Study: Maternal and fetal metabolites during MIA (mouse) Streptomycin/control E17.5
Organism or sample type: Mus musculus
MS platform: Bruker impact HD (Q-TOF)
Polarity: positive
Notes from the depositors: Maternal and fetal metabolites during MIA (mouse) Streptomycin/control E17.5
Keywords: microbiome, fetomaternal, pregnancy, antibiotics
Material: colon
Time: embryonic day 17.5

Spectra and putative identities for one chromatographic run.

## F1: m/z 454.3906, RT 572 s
peakList = {83.0869: (1, "C6H11+"), 85.0295: (17, "C4H5O2+"), 85.0527: 1, 85.0802: 1, 95.0851: (1, "C7H11+"), 109.1059: 3, 112.9994: 3, 121.1007: (2, "C9H13+"), 144.1042: (2, "C7H14NO2+"), 154.9411: 2, 169.0273: 11, 180.1003: 1, 185.8163: 2, 210.9671: 1, 269.1871: 2, 270.1783: 2, 275.2785: 2, 293.2910: 2, 311.2225: (2, "C18H31O4+"), 339.2866: 2, 340.2970: 6, 343.1977: 3, 395.3201: (3, "C24H43O4+"), 421.2811: 2, 425.7474: 2, 434.2765: 3, 452.3399: 2, 454.3888: (100, "C27H52NO4+ precursor")}
-> [M+H]+ of CAR 20:1, C27H51NO4 (rule-based lipid annotation).

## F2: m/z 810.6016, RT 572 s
peakList = {125.0022: 3, 184.0742: (100, "C5H15NO4P+"), 185.0754: 3, 808.5839: 9, 810.6021: (22, "C46H85NO8P+ precursor")}
-> phosphatidylcholine; PC 38:4; C46H84NO8P; [M+H]+.

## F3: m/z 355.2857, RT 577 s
peakList = {81.0713: (17, "C6H9+"), 83.0865: (4, "C6H11+"), 95.0867: (21, "C7H11+"), 107.0854: (7, "C8H11+"), 109.1023: (13, "C8H13+"), 119.0851: (5, "C9H11+"), 121.1014: (11, "C9H13+"), 123.1182: (13, "C9H15+"), 133.1009: (5, "C10H13+"), 135.1154: 4, 137.1347: (8, "C10H17+"), 149.1332: (6, "C11H17+"), 151.1490: (8, "C11H19+"), 161.1343: (7, "C12H17+"), 163.1478: 9, 165.1649: (5, "C12H21+"), 175.1486: (7, "C13H19+"), 179.1820: (5, "C13H23+"), 245.2278: (52, "C18H29+"), 246.2318: 10, 263.1905: 4, 263.2389: (100, "C18H31O+"), 264.2412: 12, 265.2520: 5, 281.2495: (5, "C18H33O2+"), 337.2740: (35, "C21H37O3+"), 338.2804: 7, 355.2843: (31, "C21H39O4+ precursor")}
-> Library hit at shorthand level: MG 18:2 | C21H38O4 | [M+H]+.

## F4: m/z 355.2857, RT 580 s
peakList = {81.0715: (16, "C6H9+"), 85.1038: 4, 95.0872: (16, "C7H11+"), 97.1006: (6, "C7H13+"), 105.0716: (4, "C8H9+"), 109.1016: (11, "C8H13+"), 119.0883: 7, 121.1049: 10, 123.1183: (20, "C9H15+"), 133.1014: (4, "C10H13+"), 135.1196: 8, 150.1401: 4, 161.1330: (11, "C12H17+"), 163.1500: (8, "C12H19+"), 165.1734: 5, 175.1504: (13, "C13H19+"), 179.1789: 7, 245.2280: (42, "C18H29+"), 246.2329: 12, 263.2030: 6, 263.2382: (100, "C18H31O+"), 264.2421: 16, 281.2496: (6, "C18H33O2+"), 317.1780: 5, 331.3088: 4, 335.1687: 4, 337.2763: (40, "C21H37O3+"), 355.2844: (52, "C21H39O4+ precursor")}
-> [M+H]+ of C21H38O4. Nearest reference: MG 18:2; the fit is partial.

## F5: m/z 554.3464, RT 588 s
peakList = {88.0395: (13, "C3H6NO2+"), 98.9853: (4, "H4O4P+"), 106.0514: (19, "C3H8NO3+"), 107.0550: 2, 109.1076: 2, 155.0112: (10, "C3H8O5P+"), 173.0206: 7, 184.0738: (15, "C5H15NO4P+"), 186.0164: 2, 196.0421: 2, 242.0417: 3, 260.0540: (4, "C6H15NO8P+"), 313.3103: (4, "C20H41O2+"), 327.2875: 2, 364.3595: 2, 369.3370: (100, "C23H45O3+"), 370.3414: 25, 382.3327: (11, "C23H44NO3+"), 383.3393: 5, 446.2116: 2, 449.3047: (12, "C23H46O6P+"), 450.3069: 4, 536.3386: (15, "C26H51NO8P+"), 537.3399: 4, 552.4058: 6, 554.3460: (44, "C26H53NO9P+ precursor")}
-> Lipid LPS 20:0 (C26H52NO9P, [M+H]+); chains and positions are not fixed.

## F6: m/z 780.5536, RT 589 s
peakList = {125.0002: 2, 146.9828: 9, 184.0746: (100, "C5H15NO4P+"), 185.0766: 3, 385.2747: 3, 597.4923: 4, 599.4974: 4, 721.4684: 4, 722.4853: 2, 723.4902: 4, 780.5554: (20, "C44H79NO8P+ precursor")}
-> Ion C44H79NO8P+, likely [M+H]+ of C44H78NO8P; structure open.

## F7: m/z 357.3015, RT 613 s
peakList = {81.0707: (9, "C6H9+"), 83.0864: (9, "C6H11+"), 85.1022: (5, "C6H13+"), 93.0709: (3, "C7H9+"), 95.0860: (13, "C7H11+"), 97.1017: (11, "C7H13+"), 107.0864: (8, "C8H11+"), 109.1027: (8, "C8H13+"), 111.0831: 4, 111.1167: (4, "C8H15+"), 121.1022: (22, "C9H13+"), 125.1385: 2, 135.1174: (21, "C10H15+"), 149.1326: (11, "C11H17+"), 151.1491: (6, "C11H19+"), 153.1262: 3, 163.1494: (6, "C12H19+"), 247.2441: (30, "C18H31+"), 248.2475: 5, 265.2024: 2, 265.2544: (100, "C18H33O+"), 266.2564: 25, 283.2612: 7, 284.2664: 3, 339.2910: (56, "C21H39O3+"), 340.2931: 11, 341.2954: 3, 357.2999: (27, "C21H41O4+ precursor")}
-> Lipid MG 18:1 (C21H40O4, [M+H]+), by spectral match.

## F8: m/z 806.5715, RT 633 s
peakList = {86.0969: 2, 125.0012: (4, "C2H6O4P+"), 146.9826: 3, 184.0747: (100, "C5H15NO4P+"), 185.0791: 4, 806.5713: (15, "C46H81NO8P+ precursor")}
-> Lipid PC 38:6 (C46H80NO8P, [M+H]+); chains and positions are not fixed.

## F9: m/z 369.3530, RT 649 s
peakList = {81.0714: (4, "C6H9+"), 83.0867: (5, "C6H11+"), 93.0716: (6, "C7H9+"), 95.0861: (7, "C7H11+"), 97.1039: 5, 109.1021: (13, "C8H13+"), 119.0860: (8, "C9H11+"), 123.1175: (9, "C9H15+"), 125.1301: 3, 133.1018: (8, "C10H13+"), 135.1174: (17, "C10H15+"), 147.1182: (25, "C11H15+"), 149.1331: (5, "C11H17+"), 161.1342: (19, "C12H17+"), 175.1497: (15, "C13H19+"), 176.1553: 3, 179.1806: (6, "C13H23+"), 189.1667: 5, 201.1654: (4, "C15H21+"), 203.1794: (9, "C15H23+"), 215.1810: (5, "C16H23+"), 229.1933: 5, 233.2263: (4, "C17H29+"), 235.2435: (3, "C17H31+"), 243.2134: (4, "C18H27+"), 257.2252: 3, 259.2382: 3, 369.3528: (100, "C27H45+ precursor")}
-> Ion formula C27H45+; adduct and structure open. Likely class: Steroids and steroid derivatives.

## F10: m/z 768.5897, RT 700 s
peakList = {86.0974: 3, 125.0016: (4, "C2H6O4P+"), 146.9838: 3, 184.0746: (100, "C5H15NO4P+"), 185.0786: 7, 341.3070: 3, 625.5170: 13, 626.5246: 6, 709.5111: 2, 764.5673: 3, 765.5634: 4, 766.5599: 7, 768.5891: (23, "C44H83NO7P+ precursor")}
-> Lipid PC O-36:4 (C44H82NO7P, [M+H]+); chains and positions are not fixed.

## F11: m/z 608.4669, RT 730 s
peakList = {104.1074: (21, "C5H14NO+"), 125.0024: 7, 184.0746: (100, "C5H15NO4P+"), 185.0783: 4, 258.1100: 3, 425.4004: (10, "C27H53O3+"), 426.4043: 4, 438.3941: 2, 590.4753: 3, 608.4681: (94, "C32H67NO7P+ precursor")}
-> Lipid: LPC 24:0 (C32H66NO7P, [M+H]+).
